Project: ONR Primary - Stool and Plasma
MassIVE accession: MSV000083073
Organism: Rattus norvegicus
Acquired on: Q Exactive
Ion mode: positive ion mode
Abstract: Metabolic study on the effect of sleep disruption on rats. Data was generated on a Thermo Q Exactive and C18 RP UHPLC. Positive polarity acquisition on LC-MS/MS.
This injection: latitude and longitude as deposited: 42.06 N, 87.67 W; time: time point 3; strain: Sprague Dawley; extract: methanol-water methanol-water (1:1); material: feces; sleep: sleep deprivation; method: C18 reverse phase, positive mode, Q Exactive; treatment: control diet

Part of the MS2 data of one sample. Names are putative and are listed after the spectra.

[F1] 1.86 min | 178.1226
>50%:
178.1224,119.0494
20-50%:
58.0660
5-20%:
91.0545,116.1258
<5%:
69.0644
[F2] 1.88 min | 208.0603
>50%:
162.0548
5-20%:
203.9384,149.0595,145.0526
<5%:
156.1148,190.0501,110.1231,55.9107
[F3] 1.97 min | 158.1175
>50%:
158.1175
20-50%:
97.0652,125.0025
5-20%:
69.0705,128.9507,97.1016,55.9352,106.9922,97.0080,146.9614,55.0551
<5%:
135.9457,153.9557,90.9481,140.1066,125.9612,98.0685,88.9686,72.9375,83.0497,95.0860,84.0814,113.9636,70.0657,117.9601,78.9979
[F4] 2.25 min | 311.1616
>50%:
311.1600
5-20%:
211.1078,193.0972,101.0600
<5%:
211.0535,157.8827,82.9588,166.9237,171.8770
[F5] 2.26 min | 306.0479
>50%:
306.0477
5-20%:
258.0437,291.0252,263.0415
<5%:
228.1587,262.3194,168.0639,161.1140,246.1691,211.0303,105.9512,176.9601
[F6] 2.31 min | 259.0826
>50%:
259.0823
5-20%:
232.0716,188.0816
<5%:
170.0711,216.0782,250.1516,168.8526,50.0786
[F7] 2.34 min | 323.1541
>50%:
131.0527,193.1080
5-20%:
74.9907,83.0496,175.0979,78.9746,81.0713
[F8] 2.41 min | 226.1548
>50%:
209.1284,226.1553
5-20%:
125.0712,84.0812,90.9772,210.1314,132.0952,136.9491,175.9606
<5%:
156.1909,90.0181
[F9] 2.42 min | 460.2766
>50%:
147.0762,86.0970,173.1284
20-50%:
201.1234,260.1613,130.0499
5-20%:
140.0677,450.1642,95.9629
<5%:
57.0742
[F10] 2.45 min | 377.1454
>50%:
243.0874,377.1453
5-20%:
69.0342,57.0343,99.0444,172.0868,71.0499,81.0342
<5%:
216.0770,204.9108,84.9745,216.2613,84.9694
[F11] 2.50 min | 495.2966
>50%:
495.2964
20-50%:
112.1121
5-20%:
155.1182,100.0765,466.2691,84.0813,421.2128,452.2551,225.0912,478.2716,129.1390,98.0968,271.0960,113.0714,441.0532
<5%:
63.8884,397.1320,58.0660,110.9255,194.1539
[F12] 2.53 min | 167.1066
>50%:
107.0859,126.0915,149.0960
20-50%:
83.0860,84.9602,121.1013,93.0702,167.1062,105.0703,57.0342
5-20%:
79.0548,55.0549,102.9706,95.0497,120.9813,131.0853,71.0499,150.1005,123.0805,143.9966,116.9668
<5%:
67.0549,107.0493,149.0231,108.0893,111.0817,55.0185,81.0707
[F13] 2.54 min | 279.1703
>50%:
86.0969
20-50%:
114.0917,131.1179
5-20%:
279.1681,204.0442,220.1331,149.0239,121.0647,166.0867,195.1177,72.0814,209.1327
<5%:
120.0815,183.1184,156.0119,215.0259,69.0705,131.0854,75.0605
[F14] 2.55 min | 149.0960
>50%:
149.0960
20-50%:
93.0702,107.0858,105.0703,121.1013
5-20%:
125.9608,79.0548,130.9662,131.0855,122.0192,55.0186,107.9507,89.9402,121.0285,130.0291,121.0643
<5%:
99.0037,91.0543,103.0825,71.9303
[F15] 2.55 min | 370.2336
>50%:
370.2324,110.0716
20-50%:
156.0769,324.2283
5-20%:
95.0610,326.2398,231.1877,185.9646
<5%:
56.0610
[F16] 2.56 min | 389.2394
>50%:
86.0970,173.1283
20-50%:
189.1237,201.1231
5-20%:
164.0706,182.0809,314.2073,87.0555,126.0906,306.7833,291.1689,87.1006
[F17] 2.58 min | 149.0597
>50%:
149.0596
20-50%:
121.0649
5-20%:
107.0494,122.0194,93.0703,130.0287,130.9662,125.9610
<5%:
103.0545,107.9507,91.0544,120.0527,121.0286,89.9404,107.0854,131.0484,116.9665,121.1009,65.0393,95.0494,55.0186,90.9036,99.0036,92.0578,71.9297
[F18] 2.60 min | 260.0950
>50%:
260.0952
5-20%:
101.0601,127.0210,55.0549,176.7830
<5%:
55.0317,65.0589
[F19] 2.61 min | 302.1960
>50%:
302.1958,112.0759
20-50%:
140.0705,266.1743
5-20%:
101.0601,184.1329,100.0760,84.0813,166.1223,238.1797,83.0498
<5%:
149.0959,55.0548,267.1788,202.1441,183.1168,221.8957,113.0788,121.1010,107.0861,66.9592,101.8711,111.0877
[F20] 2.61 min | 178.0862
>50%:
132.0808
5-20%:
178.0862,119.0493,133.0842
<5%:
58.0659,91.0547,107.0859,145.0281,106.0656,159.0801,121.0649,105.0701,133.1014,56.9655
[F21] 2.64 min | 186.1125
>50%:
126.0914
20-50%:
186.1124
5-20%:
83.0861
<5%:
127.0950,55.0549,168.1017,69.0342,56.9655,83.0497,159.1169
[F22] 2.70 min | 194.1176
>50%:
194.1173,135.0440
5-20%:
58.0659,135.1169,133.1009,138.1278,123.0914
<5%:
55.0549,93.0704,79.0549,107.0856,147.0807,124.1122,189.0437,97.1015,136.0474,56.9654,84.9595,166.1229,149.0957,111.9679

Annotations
F1 (178.1226): Composition C11H16NO+; not identified further.
Possible structures for C11H16NO [M]+ (probability): (3-formylphenyl)methyl-trimethylazanium, C[N+](C)(C)Cc1cccc(C=O)c1 (0.34) | (2-formylphenyl)methyl-trimethylazanium, C[N+](C)(C)Cc1ccccc1C=O (0.27) | trimethyl(phenacyl)azanium, C[N+](C)(C)CC(=O)c1ccccc1 (0.16) | (4-formylphenyl)methyl-trimethylazanium, C[N+](C)(C)Cc1ccc(C=O)cc1 (0.04) | none of these (0.19)
Assigned peaks: 58.0660: C3H8N+ | 91.0545: C7H7+ | 119.0494: C8H7O+ | 178.1224: C11H16NO+ precursor
F2 (208.0603): C10H10NO4+; most likely C10H9NO4 as [M+H]+. No structure assigned. Confidence 0.93.
Assigned peaks: 149.0595: C9H9O2+ | 162.0548: C9H8NO2+ | 190.0501: C10H8NO3+
F3 (158.1175): Composition C8H16NO2+; not identified further. Confidence 0.96.
Assigned peaks: 55.0551: C4H7+ | 69.0705: C5H9+ | 97.0652: C6H9O+ | 97.1016: C7H13+ | 140.1066: C8H14NO+ | 158.1175: C8H16NO2+ precursor
F4 (311.1616): Unknown.
F5 (306.0479): Unknown.
F6 (259.0826): C12H11N4O3+; most likely C12H10N4O3 as [M+H]+. No structure assigned. Likely class: Pteridines and derivatives. Confidence 0.97.
Possible structures for C12H10N4O3 [M+H]+ (probability): 8-methoxy-7-methyl-1H-benzo[g]pteridine-2,4-dione, COc1cc2nc3[nH]c(=O)[nH]c(=O)c3nc2cc1C (0.09) | 11-hydroxylumichrome, Cc1cc2nc3[nH]c(=O)[nH]c(=O)c3nc2cc1CO (0.07) | none of these (0.84)
Assigned peaks: 170.0711: C10H8N3+ | 188.0816: C10H10N3O+ | 232.0716: C11H10N3O3+ | 259.0823: C12H11N4O3+ precursor
F7 (323.1541): Unknown.
F8 (226.1548): C11H20N3O2+; most likely C11H19N3O2 as [M+H]+. No structure assigned.
Possible structures for C11H19N3O2 [M+H]+ (probability): NCCCCC1NC(=O)C2CCCN2C1=O (0.40) | none of these (0.60)
Assigned peaks: 84.0812: C5H10N+ | 125.0712: C6H9N2O+ | 209.1284: C11H17N2O2+ | 226.1553: C11H20N3O2+ precursor
F9 (460.2766): C20H38N5O7+; most likely C20H37N5O7 as [M+H]+. No structure assigned. Confidence 1.00.
Assigned peaks: 86.0970: C5H12N+ | 130.0499: C5H8NO3+ | 147.0762: C5H11N2O3+ | 173.1284: C8H17N2O2+ | 201.1234: C9H17N2O3+ | 260.1613: C11H22N3O4+
F10 (377.1454): Putatively Riboflavin (C17H20N4O6, [M+H]+): Cc1cc2nc3c(O)nc(=O)nc-3n(CC(O)C(O)C(O)CO)c2cc1C.
Assigned peaks: 57.0343: C3H5O+ | 69.0342: C4H5O+ | 71.0499: C4H7O+ | 81.0342: C5H5O+ | 99.0444: C5H7O2+ | 172.0868: C10H10N3+ | 216.0770: C11H10N3O2+ | 377.1453: C17H21N4O6+ precursor
F11 (495.2966): C28H39N4O4+; most likely C28H38N4O4 as [M+H]+. No structure assigned. Confidence 0.95.
Possible structures for C28H38N4O4 [M+H]+ (probability): O=C1CC2NCCCNCCCCN(CCCN1)C(=O)CCc1ccc(O)c(c1)Oc1ccc2cc1 (in silico) (0.18) | none of these (0.82)
Assigned peaks: 58.0660: C3H8N+ | 84.0813: C5H10N+ | 98.0968: C6H12N+ | 100.0765: C5H10NO+ | 112.1121: C7H14N+ | 113.0714: C5H9N2O+ | 129.1390: C7H17N2+ | 155.1182: C8H15N2O+ | 194.1539: C12H20NO+ | 225.0912: C15H13O2+ | 271.0960: C16H15O4+ | 421.2128: C25H29N2O4+ | 452.2551: C26H34N3O4+ | 466.2691: C27H36N3O4+ | 478.2716: C28H36N3O4+ | 495.2964: C28H39N4O4+ precursor
F12 (167.1066): Composition C10H15O2+; not identified further. Confidence 1.00.
Assigned peaks: 55.0549: C4H7+ | 57.0342: C3H5O+ | 67.0549: C5H7+ | 71.0499: C4H7O+ | 79.0548: C6H7+ | 83.0860: C6H11+ | 93.0702: C7H9+ | 95.0497: C6H7O+ | 105.0703: C8H9+ | 107.0493: C7H7O+ | 107.0859: C8H11+ | 121.1013: C9H13+ | 123.0805: C8H11O+ | 131.0853: C10H11+ | 149.0960: C10H13O+ | 167.1062: C10H15O2+ precursor
F13 (279.1703): C15H23N2O3+; most likely C15H22N2O3 as [M+H]+. No structure assigned. Confidence 0.93.
Possible structures for C15H22N2O3 [M+H]+ (probability): H-Ile-Phe, CCC(C)C(N)C(=O)NC(Cc1ccccc1)C(=O)O (0.16) | H-Leu-Phe-OH, CC(C)CC(N)C(=O)NC(Cc1ccccc1)C(=O)O (0.12) | none of these (0.72)
Assigned peaks: 72.0814: C4H10N+ | 86.0969: C5H12N+ | 114.0917: C6H12NO+ | 120.0815: C8H10N+ | 121.0647: C8H9O+ | 131.1179: C6H15N2O+ | 149.0239: C8H5O3+ | 166.0867: C9H12NO2+ | 220.1331: C13H18NO2+ | 279.1681: C15H23N2O3+ precursor
F14 (149.0960): Composition C10H13O+; not identified further. Confidence 1.00.
Possible structures for C10H14O2 [M+H-H2O]+ (probability): Perillic acid, C=C(C)C1CC=C(C(=O)O)CC1 (0.19) | suspensolide, CC1=CCOC(=O)CC=CCC1 (0.04) | none of these (0.77)
Assigned peaks: 55.0186: C3H3O+ | 79.0548: C6H7+ | 91.0543: C7H7+ | 93.0702: C7H9+ | 105.0703: C8H9+ | 107.0858: C8H11+ | 121.0643: C8H9O+ | 121.1013: C9H13+ | 131.0855: C10H11+ | 149.0960: C10H13O+ precursor
F15 (370.2336): Tentative composition C18H32N3O5+. Likely class: Carboxylic acids and derivatives. Confidence 0.84.
Assigned peaks: 95.0610: C5H7N2+ | 110.0716: C5H8N3+ | 156.0769: C6H10N3O2+ | 324.2283: C17H30N3O3+ | 370.2324: C18H32N3O5+ precursor
F16 (389.2394): C17H33N4O6+; most likely C17H32N4O6 as [M+H]+. No structure assigned.
Possible structures for C17H32N4O6 [M+H]+ (probability): CC(C)CC(NC(=O)C(N)CO)C(=O)NC(CC(C)C)C(=O)NCC(=O)O (in silico) (0.12) | CCC(C)C(NC(=O)C(N)CO)C(=O)NC(CC(C)C)C(=O)NCC(=O)O (in silico) (0.03) | none of these (0.85)
Assigned peaks: 86.0970: C5H12N+ | 87.0555: C3H7N2O+ | 126.0906: C7H12NO+ | 164.0706: C9H10NO2+ | 173.1283: C8H17N2O2+ | 182.0809: C9H12NO3+ | 189.1237: C8H17N2O3+ | 201.1231: C9H17N2O3+ | 314.2073: C15H28N3O4+
F17 (149.0597): Composition C9H9O2+; not identified further.
Assigned peaks: 55.0186: C3H3O+ | 65.0393: C5H5+ | 91.0544: C7H7+ | 93.0703: C7H9+ | 95.0494: C6H7O+ | 103.0545: C8H7+ | 107.0494: C7H7O+ | 121.0286: C7H5O2+ | 121.0649: C8H9O+ | 131.0484: C9H7O+ | 149.0596: C9H9O2+ precursor
F18 (260.0950): No confident match or formula.
F19 (302.1960): C15H28NO5+; most likely C15H27NO5 as [M+H]+. No structure assigned. Confidence 0.92.
Assigned peaks: 55.0548: C4H7+ | 83.0498: C5H7O+ | 84.0813: C5H10N+ | 100.0760: C5H10NO+ | 101.0601: C5H9O2+ | 107.0861: C8H11+ | 112.0759: C6H10NO+ | 121.1010: C9H13+ | 140.0705: C7H10NO2+ | 149.0959: C10H13O+ | 166.1223: C10H16NO+ | 183.1168: C14H15+ | 184.1329: C10H18NO2+ | 202.1441: C10H20NO3+ | 238.1797: C14H24NO2+ | 266.1743: C15H24NO3+ | 302.1958: C15H28NO5+ precursor
F20 (178.0862): C10H12NO2+; most likely C10H11NO2 as [M+H]+. No structure assigned. Confidence 0.95.
Possible structures for C10H11NO2 [M+H]+ (probability): 1,2,3,4-Tetrahydroisoquinoline-3-carboxylic acid, O=C(O)C1Cc2ccccc2CN1 (0.12) | O=C(O)C1NCCc2ccccc21 (0.03) | none of these (0.85)
Assigned peaks: 58.0659: C3H8N+ | 119.0493: C8H7O+ | 132.0808: C9H10N+ | 178.0862: C10H12NO2+ precursor
F21 (186.1125): Composition C9H16NO3+; not identified further. Confidence 0.99.
Assigned peaks: 83.0861: C6H11+ | 126.0914: C7H12NO+ | 186.1124: C9H16NO3+ precursor
F22 (194.1176): Composition C11H16NO2+; not identified further. Confidence 1.00.
Possible structures for C11H16NO2 [M]+ (probability): (4-carboxyphenyl)methyl-trimethylazanium, C[N+](C)(C)Cc1ccc(C(=O)O)cc1 (0.30) | none of these (0.70)
Assigned peaks: 55.0549: C4H7+ | 58.0659: C3H8N+ | 79.0549: C6H7+ | 93.0704: C7H9+ | 97.1015: C7H13+ | 107.0856: C8H11+ | 124.1122: C8H14N+ | 133.1009: C10H13+ | 135.0440: C8H7O2+ | 135.1169: C10H15+ | 138.1278: C9H16N+ | 147.0807: C10H11O+ | 194.1173: C11H16NO2+ precursor
